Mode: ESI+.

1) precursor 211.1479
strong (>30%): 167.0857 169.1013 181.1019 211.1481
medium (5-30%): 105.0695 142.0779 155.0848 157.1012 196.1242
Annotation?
The ion is C16H19+. Confidence 0.97. Retention 671 s.
Annotated peaks: 105.0695 = C8H9+; 142.0779 = C11H10+•; 155.0848 = C12H11+ loss of C4H8; 167.0857 = C13H11+ loss of C3H8; 196.1242 = C15H16+•

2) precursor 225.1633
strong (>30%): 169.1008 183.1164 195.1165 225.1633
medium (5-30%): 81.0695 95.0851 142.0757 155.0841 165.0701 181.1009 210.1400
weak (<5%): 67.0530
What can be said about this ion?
The ion is C17H21+. Confidence 0.99. Retention 718 s.
Annotated peaks: 81.0695 = C6H9+; 95.0851 = C7H11+; 181.1009 = C14H13+ loss of C3H8; 195.1165 = C15H15+ loss of C2H6; 210.1400 = C16H18+•; 225.1633 = precursor

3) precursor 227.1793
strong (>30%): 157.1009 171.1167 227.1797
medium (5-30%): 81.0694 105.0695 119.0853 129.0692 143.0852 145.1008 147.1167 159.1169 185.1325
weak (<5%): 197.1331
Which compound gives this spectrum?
The ion is C17H23+. Confidence 1.00. Retention 667 s.
Structure candidates for C17H24O [M+H-H2O]+, most likely first: 1,1,4a,6-tetramethyl-3,4,9,9a-tetrahydro-2H-fluoren-9-ol, Cc1ccc2c(c1)C1(C)CCCC(C)(C)C1C2O, p=0.24; 1,4a,7-trimethyl-2,3,4,9,10,10a-hexahydrophenanthren-1-ol, Cc1ccc2c(c1)CCC1C(C)(O)CCCC21C, p=0.04; 1,4a,6-trimethyl-2,3,4,9,10,10a-hexahydrophenanthren-1-ol, Cc1ccc2c(c1)C1(C)CCCC(C)(O)C1CC2, p=0.04; Cc1ccc2c(c1)CCC(C)(O)CCC1(C)CC21, p=0.03; 1,1,4a,9-tetramethyl-2,3,4,9a-tetrahydrofluoren-9-ol, CC1(C)CCCC2(C)c3ccccc3C(C)(O)C12, p=0.03; other, p=0.62
Annotated peaks: 81.0694 = C6H9+; 105.0695 = C8H9+; 119.0853 = C9H11+; 129.0692 = C10H9+ loss of C7H14; 227.1797 = precursor

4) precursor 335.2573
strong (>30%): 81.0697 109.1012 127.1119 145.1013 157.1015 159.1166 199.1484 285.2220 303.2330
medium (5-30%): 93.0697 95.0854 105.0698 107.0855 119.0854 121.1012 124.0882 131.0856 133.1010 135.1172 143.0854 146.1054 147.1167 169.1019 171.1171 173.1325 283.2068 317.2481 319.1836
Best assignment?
The ion is C21H35O3+. Confidence 1.00. Retention 687 s.
Annotated peaks: 81.0697 = C6H9+; 93.0697 = C7H9+; 95.0854 = C7H11+; 105.0698 = C8H9+; 107.0855 = C8H11+; 109.1012 = C8H13+; 119.0854 = C9H11+; 135.1172 = C10H15+; 285.2220 = C20H29O+ loss of CH6O2; 317.2481 = C21H33O2+ loss of H2O

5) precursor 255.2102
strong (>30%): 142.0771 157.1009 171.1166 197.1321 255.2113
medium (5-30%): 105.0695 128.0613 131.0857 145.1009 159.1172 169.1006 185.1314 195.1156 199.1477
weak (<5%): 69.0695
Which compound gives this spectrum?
The ion is C19H27+. Confidence 1.00. Retention 704 s.
Annotated peaks: 69.0695 = C5H9+; 105.0695 = C8H9+; 142.0771 = C11H10+•; 255.2113 = precursor

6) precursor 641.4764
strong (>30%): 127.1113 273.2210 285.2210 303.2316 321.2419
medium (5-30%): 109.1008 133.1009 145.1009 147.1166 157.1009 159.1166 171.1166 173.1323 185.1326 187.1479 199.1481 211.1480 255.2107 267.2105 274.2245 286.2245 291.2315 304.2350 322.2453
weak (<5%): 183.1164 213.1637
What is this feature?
The ion is C40H65O6+. Confidence 0.99. Retention 653 s.
Annotated peaks: 109.1008 = C8H13+; 213.1637 = C16H21+; 255.2107 = C19H27+; 267.2105 = C20H27+; 273.2210 = C19H29O+; 285.2210 = C20H29O+; 291.2315 = C19H31O2+; 303.2316 = C20H31O2+; 321.2419 = C20H33O3+

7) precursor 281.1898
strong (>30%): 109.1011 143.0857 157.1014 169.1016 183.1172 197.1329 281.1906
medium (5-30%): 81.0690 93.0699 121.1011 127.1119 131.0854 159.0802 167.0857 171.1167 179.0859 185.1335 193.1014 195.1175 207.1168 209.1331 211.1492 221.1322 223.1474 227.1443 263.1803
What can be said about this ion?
The ion is C20H25O+. Confidence 1.00. Retention 680 s.
Annotated peaks: 81.0690 = C6H9+; 93.0699 = C7H9+; 109.1011 = C8H13+; 159.0802 = C11H11O+; 167.0857 = C13H11+; 179.0859 = C14H11+; 193.1014 = C15H13+ loss of C5H12O; 207.1168 = C16H15+ loss of C4H10O; 221.1322 = C17H17+ loss of C3H8O; 223.1474 = C17H19+ loss of C3H6O; 281.1906 = precursor

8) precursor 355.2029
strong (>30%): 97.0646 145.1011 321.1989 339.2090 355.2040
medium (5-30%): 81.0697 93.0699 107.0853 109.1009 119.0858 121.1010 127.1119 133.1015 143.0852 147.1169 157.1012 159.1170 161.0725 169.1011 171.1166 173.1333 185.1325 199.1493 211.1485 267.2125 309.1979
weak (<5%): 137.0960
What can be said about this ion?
The ion is C21H32KO2+. This ion alone may not settle the call. Confidence 0.97. Retention 689 s.
Annotated peaks: 81.0697 = C6H9+; 93.0699 = C7H9+; 97.0646 = C6H9O+; 107.0853 = C8H11+; 109.1009 = C8H13+; 119.0858 = C9H11+; 137.0960 = C9H13O+; 161.0725 = C9H14K+; 309.1979 = C20H30K+ loss of CH2O2; 355.2040 = precursor

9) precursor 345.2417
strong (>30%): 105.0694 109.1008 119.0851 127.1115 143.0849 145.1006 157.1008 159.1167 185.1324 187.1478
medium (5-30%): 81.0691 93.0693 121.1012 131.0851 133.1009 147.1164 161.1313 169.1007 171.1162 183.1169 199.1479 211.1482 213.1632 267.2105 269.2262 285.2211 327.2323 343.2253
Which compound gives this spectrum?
The ion is C22H33O3+. Confidence 1.00. Retention 725 s.
Annotated peaks: 81.0691 = C6H9+; 93.0693 = C7H9+; 105.0694 = C8H9+; 109.1008 = C8H13+; 119.0851 = C9H11+; 161.1313 = C12H17+; 213.1632 = C16H21+; 267.2105 = C20H27+ loss of C2H6O3; 269.2262 = C20H29+ loss of C2H4O3; 285.2211 = C20H29O+ loss of C2H4O2; 327.2323 = C22H31O2+ loss of H2O

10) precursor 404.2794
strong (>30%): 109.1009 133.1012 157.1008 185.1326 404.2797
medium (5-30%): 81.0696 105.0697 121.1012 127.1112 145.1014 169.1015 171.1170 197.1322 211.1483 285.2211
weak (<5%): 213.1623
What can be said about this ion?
The ion is C24H38NO4+. Confidence 0.97. Retention 731 s.
Annotated peaks: 81.0696 = C6H9+; 105.0697 = C8H9+; 109.1009 = C8H13+; 213.1623 = C16H21+; 285.2211 = C20H29O+; 404.2797 = precursor

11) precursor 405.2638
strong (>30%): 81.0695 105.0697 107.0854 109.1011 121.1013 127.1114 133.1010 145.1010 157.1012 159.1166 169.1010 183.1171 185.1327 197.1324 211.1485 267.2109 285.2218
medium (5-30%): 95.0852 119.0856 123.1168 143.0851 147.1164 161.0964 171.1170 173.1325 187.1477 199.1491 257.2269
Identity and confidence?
C24H37O5+; most likely C24H36O5 as [M+H]+. No structure assigned. Confidence 0.81. Retention 675 s.
Annotated peaks: 81.0695 = C6H9+; 95.0852 = C7H11+; 105.0697 = C8H9+; 107.0854 = C8H11+; 109.1011 = C8H13+; 119.0856 = C9H11+; 123.1168 = C9H15+; 161.0964 = C11H13O+; 257.2269 = C19H29+; 267.2109 = C20H27+; 285.2218 = C20H29O+

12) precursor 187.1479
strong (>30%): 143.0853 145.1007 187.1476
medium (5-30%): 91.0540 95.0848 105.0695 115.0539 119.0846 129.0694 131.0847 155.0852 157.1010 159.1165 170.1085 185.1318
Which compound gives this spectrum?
The ion is C14H19+. Confidence 0.98. Possibly an in-source product of scan 6. Retention 652 s.
Annotated peaks: 91.0540 = C7H7+ loss of C7H12; 95.0848 = C7H11+ loss of C7H8; 105.0695 = C8H9+ loss of C6H10; 115.0539 = C9H7+ loss of C5H12; 119.0846 = C9H11+ loss of C5H8; 129.0694 = C10H9+ loss of C4H10

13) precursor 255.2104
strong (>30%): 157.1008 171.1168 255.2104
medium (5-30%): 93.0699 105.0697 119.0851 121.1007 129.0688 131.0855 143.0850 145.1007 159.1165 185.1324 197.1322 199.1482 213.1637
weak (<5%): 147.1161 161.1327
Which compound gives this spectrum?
The ion is C19H27+. Confidence 1.00. Retention 658 s.
Annotated peaks: 93.0699 = C7H9+; 105.0697 = C8H9+; 119.0851 = C9H11+; 129.0688 = C10H9+; 161.1327 = C12H17+ loss of C7H10; 213.1637 = C16H21+ loss of C3H6; 255.2104 = precursor

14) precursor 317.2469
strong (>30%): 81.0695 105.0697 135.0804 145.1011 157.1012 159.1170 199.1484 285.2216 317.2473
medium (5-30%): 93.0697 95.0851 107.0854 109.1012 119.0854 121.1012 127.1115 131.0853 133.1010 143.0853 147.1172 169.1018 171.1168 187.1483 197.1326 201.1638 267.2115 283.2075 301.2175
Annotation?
The ion is C21H33O2+. Confidence 1.00. Retention 688 s.
Annotated peaks: 81.0695 = C6H9+; 93.0697 = C7H9+; 95.0851 = C7H11+; 105.0697 = C8H9+; 107.0854 = C8H11+; 109.1012 = C8H13+; 119.0854 = C9H11+; 135.0804 = C9H11O+; 201.1638 = C15H21+; 285.2216 = C20H29O+ loss of CH4O; 317.2473 = precursor

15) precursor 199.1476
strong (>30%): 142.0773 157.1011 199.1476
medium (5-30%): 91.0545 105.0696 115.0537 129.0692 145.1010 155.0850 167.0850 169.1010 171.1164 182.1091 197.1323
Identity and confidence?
The ion is C15H19+. Confidence 1.00. Retention 701 s.
Annotated peaks: 91.0545 = C7H7+; 105.0696 = C8H9+ loss of C7H10; 115.0537 = C9H7+ loss of C6H12; 129.0692 = C10H9+ loss of C5H10; 142.0773 = C11H10+•; 155.0850 = C12H11+ loss of C3H8

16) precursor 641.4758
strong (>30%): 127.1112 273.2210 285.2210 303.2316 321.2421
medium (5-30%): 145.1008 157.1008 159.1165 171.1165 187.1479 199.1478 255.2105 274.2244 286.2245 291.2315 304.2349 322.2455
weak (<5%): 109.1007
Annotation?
The ion is C40H65O6+. Confidence 0.98. Retention 701 s.
Annotated peaks: 109.1007 = C8H13+; 255.2105 = C19H27+; 273.2210 = C19H29O+; 285.2210 = C20H29O+; 291.2315 = C19H31O2+; 303.2316 = C20H31O2+; 321.2421 = C20H33O3+

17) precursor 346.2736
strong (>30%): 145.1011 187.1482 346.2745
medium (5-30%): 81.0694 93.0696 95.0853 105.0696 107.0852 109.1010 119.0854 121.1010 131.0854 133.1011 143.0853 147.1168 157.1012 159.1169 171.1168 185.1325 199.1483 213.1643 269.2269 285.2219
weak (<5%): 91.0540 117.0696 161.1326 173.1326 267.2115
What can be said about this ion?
The ion is C22H36NO2+. Confidence 1.00. Retention 680 s.
Annotated peaks: 81.0694 = C6H9+; 91.0540 = C7H7+; 93.0696 = C7H9+; 95.0853 = C7H11+; 105.0696 = C8H9+; 107.0852 = C8H11+; 109.1010 = C8H13+; 117.0696 = C9H9+; 119.0854 = C9H11+; 161.1326 = C12H17+; 213.1643 = C16H21+; 269.2269 = C20H29+ loss of C2H7NO2; 285.2219 = C20H29O+ loss of C2H7NO; 346.2745 = precursor

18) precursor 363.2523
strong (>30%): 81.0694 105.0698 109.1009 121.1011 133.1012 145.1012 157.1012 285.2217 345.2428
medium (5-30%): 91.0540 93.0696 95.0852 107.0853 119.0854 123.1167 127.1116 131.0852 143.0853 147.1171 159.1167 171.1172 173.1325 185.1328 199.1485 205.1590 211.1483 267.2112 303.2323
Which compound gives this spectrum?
The ion is C22H35O4+. Confidence 1.00. Retention 676 s.
Annotated peaks: 81.0694 = C6H9+; 91.0540 = C7H7+; 93.0696 = C7H9+; 95.0852 = C7H11+; 105.0698 = C8H9+; 107.0853 = C8H11+; 109.1009 = C8H13+; 119.0854 = C9H11+; 123.1167 = C9H15+; 205.1590 = C14H21O+; 267.2112 = C20H27+ loss of C2H8O4; 285.2217 = C20H29O+ loss of C2H6O3; 303.2323 = C20H31O2+ loss of C2H4O2; 345.2428 = C22H33O3+ loss of H2O

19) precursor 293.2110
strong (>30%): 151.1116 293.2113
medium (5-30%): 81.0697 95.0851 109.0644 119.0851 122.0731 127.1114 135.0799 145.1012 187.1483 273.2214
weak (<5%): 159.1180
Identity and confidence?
The ion is C18H29O3+. Confidence 0.98. Retention 695 s.
Annotated peaks: 81.0697 = C6H9+; 95.0851 = C7H11+; 109.0644 = C7H9O+; 119.0851 = C9H11+; 135.0799 = C9H11O+; 151.1116 = C10H15O+; 293.2113 = precursor

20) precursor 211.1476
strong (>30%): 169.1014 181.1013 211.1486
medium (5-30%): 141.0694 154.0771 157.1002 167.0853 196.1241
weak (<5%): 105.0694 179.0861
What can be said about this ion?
The ion is C16H19+. Confidence 0.97. Retention 699 s.
Annotated peaks: 105.0694 = C8H9+; 141.0694 = C11H9+ loss of C5H10; 154.0771 = C12H10+•; 167.0853 = C13H11+ loss of C3H8; 181.1013 = C14H13+ loss of C2H6; 196.1241 = C15H16+•

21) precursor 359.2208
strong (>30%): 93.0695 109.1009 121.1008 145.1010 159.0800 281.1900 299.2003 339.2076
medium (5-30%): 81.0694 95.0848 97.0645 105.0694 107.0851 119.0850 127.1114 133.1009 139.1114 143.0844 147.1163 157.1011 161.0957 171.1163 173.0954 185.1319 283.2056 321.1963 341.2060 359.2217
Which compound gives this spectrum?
The ion is C22H31O4+. Confidence 1.00. Retention 646 s.
Annotated peaks: 81.0694 = C6H9+; 93.0695 = C7H9+; 95.0848 = C7H11+; 97.0645 = C6H9O+; 105.0694 = C8H9+; 107.0851 = C8H11+; 109.1009 = C8H13+; 119.0850 = C9H11+; 139.1114 = C9H15O+; 159.0800 = C11H11O+; 161.0957 = C11H13O+; 173.0954 = C12H13O+; 281.1900 = C20H25O+ loss of C2H6O3; 283.2056 = C20H27O+ loss of C2H4O3; 299.2003 = C20H27O2+ loss of C2H4O2; 359.2217 = precursor

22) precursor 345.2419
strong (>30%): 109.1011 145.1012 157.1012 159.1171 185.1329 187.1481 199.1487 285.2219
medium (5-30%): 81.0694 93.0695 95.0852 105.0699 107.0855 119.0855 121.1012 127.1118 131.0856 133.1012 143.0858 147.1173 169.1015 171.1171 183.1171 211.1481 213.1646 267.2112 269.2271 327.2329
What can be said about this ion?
The ion is C22H33O3+. Confidence 1.00. Retention 670 s.
Annotated peaks: 81.0694 = C6H9+; 93.0695 = C7H9+; 95.0852 = C7H11+; 105.0699 = C8H9+; 107.0855 = C8H11+; 109.1011 = C8H13+; 119.0855 = C9H11+; 267.2112 = C20H27+ loss of C2H6O3; 285.2219 = C20H29O+ loss of C2H4O2

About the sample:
Organism: Dictyota pinnatifida
Instrument: impact II
Preparation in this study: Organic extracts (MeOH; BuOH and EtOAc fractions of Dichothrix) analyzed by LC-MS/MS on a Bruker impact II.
Title: Sea Urchin Feeding studies
Tags: cyanobacteria, algae, sea urchin, molassamide, dictyol B
